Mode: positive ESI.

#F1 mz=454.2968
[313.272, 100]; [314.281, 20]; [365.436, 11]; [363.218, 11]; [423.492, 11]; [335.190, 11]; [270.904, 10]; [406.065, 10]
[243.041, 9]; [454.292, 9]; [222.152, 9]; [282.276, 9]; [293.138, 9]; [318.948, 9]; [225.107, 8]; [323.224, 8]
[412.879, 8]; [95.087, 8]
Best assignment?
Lipid: LPE 16:0 (C21H44NO7P, [M+H]+). RT 8.9 min.
Peak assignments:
  m/z 282.276 C18H36NO+ (C3H9O6P lost)
  m/z 313.272 C19H37O3+ (C2H8NO4P lost)
  m/z 323.224 C19H31O4+ (C2H14NO3P lost)
  m/z 454.292 C21H45NO7P+ (precursor)

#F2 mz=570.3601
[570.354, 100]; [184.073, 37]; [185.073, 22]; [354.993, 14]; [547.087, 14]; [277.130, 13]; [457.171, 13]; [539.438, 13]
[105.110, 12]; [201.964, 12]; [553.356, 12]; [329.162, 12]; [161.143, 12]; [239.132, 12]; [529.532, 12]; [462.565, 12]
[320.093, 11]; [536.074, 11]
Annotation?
Lipid: LPC 22:5 (C30H52NO7P, [M+H]+). RT 9.1 min.
Peak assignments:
  m/z 184.073 C5H15NO4P+
  m/z 570.354 C30H53NO7P+ (precursor)

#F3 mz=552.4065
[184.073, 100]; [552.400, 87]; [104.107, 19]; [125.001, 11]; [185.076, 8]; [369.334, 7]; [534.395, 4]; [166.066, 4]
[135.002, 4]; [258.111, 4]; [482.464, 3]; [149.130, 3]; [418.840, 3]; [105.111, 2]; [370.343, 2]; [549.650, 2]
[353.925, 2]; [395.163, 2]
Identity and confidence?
Fragments are those of a lysophosphatidylcholine. Mass fits LPC 20:0, C28H58NO7P, as [M+H]+. RT 10.4 min.
Peak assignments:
  m/z 104.107 C5H14NO+
  m/z 125.001 C2H6O4P+
  m/z 369.334 C23H45O3+ (C5H14NO4P lost)
  m/z 534.395 C28H57NO6P+ (H2O lost)
  m/z 552.400 C28H59NO7P+ (precursor)

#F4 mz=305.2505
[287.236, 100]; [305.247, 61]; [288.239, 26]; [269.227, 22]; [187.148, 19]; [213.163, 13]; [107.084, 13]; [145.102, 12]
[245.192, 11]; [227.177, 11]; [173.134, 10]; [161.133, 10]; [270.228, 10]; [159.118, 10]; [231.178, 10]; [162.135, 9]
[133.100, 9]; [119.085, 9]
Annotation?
The ion is C20H33O2+. RT 10.0 min.
Peak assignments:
  m/z 107.084 C8H11+ (C12H22O2 lost)
  m/z 119.085 C9H11+ (C11H22O2 lost)
  m/z 133.100 C10H13+ (C10H20O2 lost)
  m/z 145.102 C11H13+ (C9H20O2 lost)
  m/z 159.118 C12H15+ (C8H18O2 lost)
  m/z 161.133 C12H17+ (C8H16O2 lost)
  m/z 187.148 C14H19+ (C6H14O2 lost)
  m/z 227.177 C17H23+ (C3H10O2 lost)
  m/z 245.192 C17H25O+ (C3H8O lost)
  m/z 269.227 C20H29+ (2 H2O lost)
  m/z 287.236 C20H31O+ (H2O lost)
  m/z 305.247 C20H33O2+ (precursor)

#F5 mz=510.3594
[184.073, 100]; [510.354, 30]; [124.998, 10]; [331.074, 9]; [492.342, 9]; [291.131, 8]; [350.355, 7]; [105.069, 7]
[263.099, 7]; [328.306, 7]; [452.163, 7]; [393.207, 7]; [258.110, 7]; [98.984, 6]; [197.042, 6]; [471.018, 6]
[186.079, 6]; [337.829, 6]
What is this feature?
Lipid: LPC 17:0 (C25H52NO7P, [M+H]+). RT 9.4 min.
Peak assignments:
  m/z 98.984 H4O4P+
  m/z 105.069 C8H9+
  m/z 124.998 C2H6O4P+
  m/z 492.342 C25H51NO6P+ (H2O lost)
  m/z 510.354 C25H53NO7P+ (precursor)

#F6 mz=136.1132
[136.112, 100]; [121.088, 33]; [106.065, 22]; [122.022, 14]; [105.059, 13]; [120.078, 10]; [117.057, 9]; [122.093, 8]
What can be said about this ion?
The ion is C9H14N+. RT 9.8 min.
Peak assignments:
  m/z 106.065 C7H8N+ (C2H6 lost)
  m/z 136.112 C9H14N+ (precursor)

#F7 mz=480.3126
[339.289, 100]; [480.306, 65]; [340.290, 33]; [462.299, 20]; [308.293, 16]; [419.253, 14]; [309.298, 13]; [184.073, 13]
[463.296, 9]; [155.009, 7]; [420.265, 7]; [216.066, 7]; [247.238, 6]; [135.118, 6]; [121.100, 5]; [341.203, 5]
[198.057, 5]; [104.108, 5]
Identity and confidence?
The ion is C23H47NO7P+. Class: Glycerophospholipids. RT 9.3 min.
Peak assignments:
  m/z 104.108 C5H14NO+
  m/z 121.100 C9H13+
  m/z 135.118 C10H15+
  m/z 155.009 C3H8O5P+
  m/z 184.073 C5H15NO4P+
  m/z 308.293 C20H38NO+ (C3H9O6P lost)
  m/z 339.289 C21H39O3+ (C2H8NO4P lost)
  m/z 419.253 C21H40O6P+ (C2H7NO lost)
  m/z 462.299 C23H45NO6P+ (H2O lost)
  m/z 480.306 C23H47NO7P+ (precursor)

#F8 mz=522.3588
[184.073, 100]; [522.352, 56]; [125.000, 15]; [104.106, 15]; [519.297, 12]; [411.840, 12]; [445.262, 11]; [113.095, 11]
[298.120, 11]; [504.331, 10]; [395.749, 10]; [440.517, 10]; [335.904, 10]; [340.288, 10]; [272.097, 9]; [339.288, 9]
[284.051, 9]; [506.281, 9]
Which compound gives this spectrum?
Fragments are those of a lysophosphatidylcholine. Mass fits LPC 18:1, C26H52NO7P, as [M+H]+. RT 9.3 min.
Peak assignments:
  m/z 104.106 C5H14NO+
  m/z 113.095 C7H13O+
  m/z 125.000 C2H6O4P+
  m/z 339.288 C21H39O3+ (C5H14NO4P lost)
  m/z 522.352 C26H53NO7P+ (precursor)

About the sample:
Organism: Veillonella oral taxon 158
MS platform: maXis
Run details: material: biofilm extract
Project: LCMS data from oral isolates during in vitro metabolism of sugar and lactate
